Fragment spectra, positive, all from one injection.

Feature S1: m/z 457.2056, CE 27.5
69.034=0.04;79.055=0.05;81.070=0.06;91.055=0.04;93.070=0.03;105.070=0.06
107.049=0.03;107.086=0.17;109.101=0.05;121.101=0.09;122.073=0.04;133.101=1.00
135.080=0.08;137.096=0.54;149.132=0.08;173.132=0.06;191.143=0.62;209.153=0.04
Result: Composition C22H33O10+; not identified further.
Annotated peaks: m/z 191.143 C13H19O+ | m/z 173.132 C13H17+ | m/z 149.132 C11H17+ | m/z 137.096 C9H13O+ | m/z 135.080 C9H11O+ | m/z 133.101 C10H13+ | m/z 121.101 C9H13+ | m/z 109.101 C8H13+ | m/z 107.086 C8H11+ | m/z 105.070 C8H9+ | m/z 91.055 C7H7+ | m/z 81.070 C6H9+ | m/z 79.055 C6H7+ | m/z 69.034 C4H5O+

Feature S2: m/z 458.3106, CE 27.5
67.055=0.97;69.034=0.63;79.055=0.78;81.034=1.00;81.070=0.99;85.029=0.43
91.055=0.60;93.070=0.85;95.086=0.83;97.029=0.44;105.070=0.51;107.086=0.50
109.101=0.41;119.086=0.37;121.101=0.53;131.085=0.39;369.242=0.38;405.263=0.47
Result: C24H44NO7+; most likely C24H40O7 as [M+NH4]+. No structure assigned.
Annotated peaks: m/z 405.263 C24H37O5+ | m/z 369.242 C24H33O3+ | m/z 131.085 C10H11+ | m/z 121.101 C9H13+ | m/z 119.086 C9H11+ | m/z 109.101 C8H13+ | m/z 107.086 C8H11+ | m/z 105.070 C8H9+ | m/z 97.029 C5H5O2+ | m/z 95.086 C7H11+ | m/z 93.070 C7H9+ | m/z 91.055 C7H7+ | m/z 85.029 C4H5O2+ | m/z 81.070 C6H9+ | m/z 81.034 C5H5O+ | m/z 79.055 C6H7+ | m/z 69.034 C4H5O+ | m/z 67.055 C5H7+

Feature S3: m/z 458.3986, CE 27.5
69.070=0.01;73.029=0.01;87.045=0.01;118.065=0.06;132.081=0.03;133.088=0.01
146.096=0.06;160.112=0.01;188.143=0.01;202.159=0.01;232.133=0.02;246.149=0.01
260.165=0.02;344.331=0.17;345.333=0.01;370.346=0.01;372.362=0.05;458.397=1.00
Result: Not annotated.

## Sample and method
Species named by the depositors: Coriandrum sativum
Mass spectrometer: Q Exactive
Study: Reference metabolome of Coriandrum sativum, several tissues, redundant spectra removed
